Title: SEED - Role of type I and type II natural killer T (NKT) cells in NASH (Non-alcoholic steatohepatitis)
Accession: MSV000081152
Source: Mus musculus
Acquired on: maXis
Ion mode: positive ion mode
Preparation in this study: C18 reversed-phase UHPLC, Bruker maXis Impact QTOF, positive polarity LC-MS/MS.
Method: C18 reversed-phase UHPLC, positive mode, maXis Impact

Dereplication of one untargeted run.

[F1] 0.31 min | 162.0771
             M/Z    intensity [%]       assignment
         84.0446              100 C4H6NO+ (loss of C2H6O3)
         84.0809                7 C5H10N+ (loss of CH2O4)
         85.0462                7
        100.0745                4
        110.0702                5
        119.0191               10
        120.9560                5
        137.0319                5
        138.9643                9
        156.9753               16
        160.1328               12
Annotation: C6H12NO4+; most likely C6H11NO4 as [M+H]+. No structure assigned. Likely class: Carboxylic acids and derivatives. Confidence 0.98.
Candidates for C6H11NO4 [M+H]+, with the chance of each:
- Glutamic acid gamma methyl ester, COC(=O)CCC(N)C(=O)O 0.26
- methyl glutamate, COC(=O)C(N)CCC(=O)O 0.05
- not listed 0.69

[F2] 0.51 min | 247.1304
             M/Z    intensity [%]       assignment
         70.0648                6         C4H8N+
         72.0817               19        C4H10N+
         83.0603                9        C4H7N2+
         84.0451               73        C4H6NO+
         84.0811               21        C5H10N+
         86.0970              100        C5H12N+
        102.0547               10       C4H8NO2+
        113.0349               16      C4H5N2O2+
        116.0712               24      C5H10NO2+
        118.0865               13      C5H12NO2+
        129.1391                7       C7H17N2+
        130.0870                6      C6H12NO2+
        138.0920               14       C8H12NO+
        147.1146                6     C6H15N2O2+
        155.1208               12
        169.0967                6
        183.1142               30 C9H15N2O2+ (loss of CH2O2 + H2O)
        228.1345               11
Annotation: C10H19N2O5+; most likely C10H18N2O5 as [M+H]+. No structure assigned. Likely class: Carboxylic acids and derivatives. Confidence 0.94.
Candidates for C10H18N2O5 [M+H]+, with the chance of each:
- H-glu-val-oh, CC(C)C(NC(=O)C(N)CCC(=O)O)C(=O)O 0.46
- gamma-glutamylvaline, CC(C)C(NC(=O)CCC(N)C(=O)O)C(=O)O 0.06
- not listed 0.48

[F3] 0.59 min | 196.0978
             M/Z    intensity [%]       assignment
         83.0500                5         C5H7O+
         84.0448                6        C4H6NO+
         84.0812               10        C5H10N+
         96.0447              100        C5H6NO+
         97.0470                7
        101.0605               11 C5H9O2+ (loss of C5H5NO)
        107.0499                5 C7H7O+ (loss of C3H7NO2)
        110.0710                4
        112.0390                3
        123.0928                3
        130.0932                4
        134.0601                4
        135.0449                9 C8H7O2+ (loss of C2H7NO)
        156.9784                4
        174.9826               10
        175.1191                8
        194.0817                5
        196.1000               11      precursor
Annotation: Composition C10H14NO3+; not identified further. Confidence 0.99.
Candidates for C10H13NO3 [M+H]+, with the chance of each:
- 1-[5-(hydroxymethyl)oxolan-2-yl]pyridin-4-one, O=c1ccn(C2CCC(CO)O2)cc1 0.09
- 1-[5-(hydroxymethyl)oxolan-2-yl]pyridin-2-one, O=c1ccccn1C1CCC(CO)O1 0.04
- not listed 0.87

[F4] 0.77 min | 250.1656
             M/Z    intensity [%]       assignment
         84.0827                6
        110.0728                5
        116.0702                6      C5H10NO2+
        120.0807               21        C8H10N+
        123.0439                7        C7H7O2+
        127.0407                5        C6H7O3+
        130.1229                5       C7H16NO+
        136.0634               21
        137.0463               49        C4H9O5+
        158.0857                6
        165.0571                5
        170.1195                7 C9H16NO2+ (loss of C2H8O3)
        172.1348                6 C9H18NO2+ (loss of C2H6O3)
        176.0919               32 C7H14NO4+ (loss of C4H10O)
        214.1432               17
        232.1552              100 C11H22NO4+ (loss of H2O)
        233.1583                9
        234.9538               11
Annotation: C11H24NO5+; most likely C11H23NO5 as [M+H]+. No structure assigned. Likely class: Organooxygen compounds. Confidence 0.95.
Candidates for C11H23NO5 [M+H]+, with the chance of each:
- 3,4,5,6-tetrahydroxy-2-(pentylamino)hexanal, CCCCCNC(C=O)C(O)C(O)C(O)CO 0.30
- CC(C)CCNC(C=O)C(O)C(O)C(O)CO (in silico) 0.07
- 3-[butyl(methyl)amino]-6-(hydroxymethyl)oxane-2,4,5-triol, CCCCN(C)C1C(O)OC(CO)C(O)C1O 0.05
- not listed 0.58

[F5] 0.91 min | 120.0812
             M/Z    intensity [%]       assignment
         77.0394               27 C6H5+ (loss of C2H5N)
         91.0544               46 C7H7+ (loss of CH3N)
         92.0591                3
         93.0705                6 C7H9+ (loss of HCN)
         95.0492               34
        102.0458                4
        103.0547              100 C8H7+ (loss of NH3)
        104.0574               12
        105.0446               61
        106.0482                5
        118.0664                9
        120.0808               28      precursor
Annotation: Composition C8H10N+; not identified further. May be an in-source fragment. Confidence 1.00.

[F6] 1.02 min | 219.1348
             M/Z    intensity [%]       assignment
         60.0441               10        C2H6NO+
         84.0828                6
         86.0976              100        C5H12N+
         87.0995                5
        103.0527                6
        120.0830               12
        128.0716                7 C6H10NO2+ (loss of C3H9NO2)
        130.0701                5
        132.1026               37 C6H14NO2+ (loss of C3H5NO2)
        142.1225               15 C8H16NO+ (loss of CH3NO3)
        146.0810               42 C6H12NO3+ (loss of C3H7NO)
        147.0905                6
        172.9532                5
        173.1320                7
        184.1325               13
        194.9462                7
        202.1452               47
        203.1474               13
Annotation: C9H19N2O4+; most likely C9H18N2O4 as [M+H]+. No structure assigned. Likely class: Carboxylic acids and derivatives. Confidence 0.99.
Candidates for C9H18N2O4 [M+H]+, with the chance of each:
- Serylleucine, CC(C)CC(NC(=O)C(N)CO)C(=O)O 0.31
- CC(C)CC(NC(=O)C(O)CN)C(=O)O 0.09
- not listed 0.60

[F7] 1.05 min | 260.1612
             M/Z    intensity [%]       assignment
         83.0611               38        C4H7N2+
         84.0453               79        C4H6NO+
         84.0799               13
         86.0967              100        C5H12N+
        110.0697                8
        129.0645               17
        129.1029                9      C6H13N2O+
        130.0887                8
        132.1030               15      C6H14NO2+
        147.1117                8
        157.1351               13      C8H17N2O+
        175.1203                8
        196.1461               16 C10H18N3O+ (loss of CH2O2 + H2O)
        197.1301               33 C10H17N2O2+ (loss of CH5NO2)
        234.9527               46
        236.9546                8
        242.1483               14
        252.9610               12
Annotation: C11H22N3O4+; most likely C11H21N3O4 as [M+H]+. No structure assigned. Likely class: Carboxylic acids and derivatives. Confidence 0.95.

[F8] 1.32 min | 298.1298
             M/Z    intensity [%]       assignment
         84.0823                9        C5H10N+
        103.0542               13          C8H7+
        105.0707               10          C8H9+
        107.0504               10         C7H7O+
        110.0724               12
        120.0817               71        C8H10N+
        121.0820               16
        130.0658               23         C9H8N+
        131.0549               21
        132.0812               44        C9H10N+
        144.0817               21       C10H10N+
        156.0803               17
        162.0929               10      C10H12NO+
        198.0930               12      C13H12NO+
        216.1016               21 C13H14NO2+ (loss of CH6O4)
        234.1140              100 C13H16NO3+ (loss of CH2O2 + H2O)
        262.1082               26 C14H16NO4+ (loss of 2 H2O)
        280.1197               15 C14H18NO5+ (loss of H2O)
Annotation: C14H20NO6+; most likely C14H19NO6 as [M+H]+. No structure assigned. Likely class: Carboxylic acids and derivatives. Confidence 0.97.
Candidates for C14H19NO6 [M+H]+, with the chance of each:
- O=C(O)C(Cc1ccccc1)NCC1(O)OCC(O)C1O 0.28
- O=CC(NC(Cc1ccccc1)C(=O)O)C(O)C(O)CO (in silico) 0.05
- O=C(O)C(Cc1ccccc1)N=CC(O)C(O)C(O)CO (in silico) 0.03
- not listed 0.64

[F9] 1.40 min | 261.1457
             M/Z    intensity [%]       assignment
         72.0796                5
         84.0448              100        C4H6NO+
         84.0815                8        C5H10N+
         85.0480                7
         86.0969               78        C5H12N+
        102.0559               29       C4H8NO2+
        103.0543                5          C8H7+
        112.0508                6
        123.0443                6        C7H7O2+
        129.0659                7      C5H9N2O2+
        132.1022               42      C6H14NO2+
        136.0756                5       C8H10NO+
        143.1177                7      C7H15N2O+
        197.1283               28 C10H17N2O2+ (loss of CH2O2 + H2O)
        234.9530               18
        236.9498                6
        244.9391                5
        252.9590                7
Annotation: C11H21N2O5+; most likely C11H20N2O5 as [M+H]+. No structure assigned. Likely class: Carboxylic acids and derivatives. Confidence 0.97.
Candidates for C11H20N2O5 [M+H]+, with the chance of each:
- Glu-Leu, CC(C)CC(NC(=O)C(N)CCC(=O)O)C(=O)O 0.50
- glutamylisoleucine, CCC(C)C(NC(=O)C(N)CCC(=O)O)C(=O)O 0.04
- not listed 0.46

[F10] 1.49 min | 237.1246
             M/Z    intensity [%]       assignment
        103.0548               18          C8H7+
        120.0810              100        C8H10N+
        121.0829                9
        132.0804                3
        234.9517               23
Annotation: C12H17N2O3+; most likely C12H16N2O3 as [M+H]+. No structure assigned. Likely class: Carboxylic acids and derivatives. Confidence 0.98.

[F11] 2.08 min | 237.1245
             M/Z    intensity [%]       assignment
         84.0811                3
        103.0552                3
        107.0501                5         C7H7O+
        120.0813              100        C8H10N+
        121.0853                6
        166.0871               16 C9H12NO2+ (loss of C3H5NO)
        198.9286                3
        216.9433                5
        234.9539               25
Annotation: C12H17N2O3+; most likely C12H16N2O3 as [M+H]+. No structure assigned. Likely class: Carboxylic acids and derivatives. Confidence 0.97.

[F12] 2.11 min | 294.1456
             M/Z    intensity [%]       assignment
         83.0608               21        C4H7N2+
         84.0451               47        C4H6NO+
         84.0837                9
         86.0955                6
        103.0561                8
        107.0489                6         C7H7O+
        110.0709               22        C5H8N3+
        120.0813              100        C8H10N+
        129.1018                9      C6H13N2O+
        130.0646                8         C9H8N+
        136.0780                9
        162.0559                8       C9H8NO2+
        166.0613                8      C7H8N3O2+
        166.0873               36      C9H12NO2+
        186.0926                8      C12H12NO+
        231.1135                9 C13H15N2O2+ (loss of CH5NO2)
        257.1421               11
        276.1385               12
Annotation: C14H20N3O4+; most likely C14H19N3O4 as [M+H]+. No structure assigned. Likely class: Carboxylic acids and derivatives. Confidence 0.95.
Candidates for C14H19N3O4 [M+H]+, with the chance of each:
- Gln-Phe, NC(=O)CCC(N)C(=O)NC(Cc1ccccc1)C(=O)O 0.63
- not listed 0.37
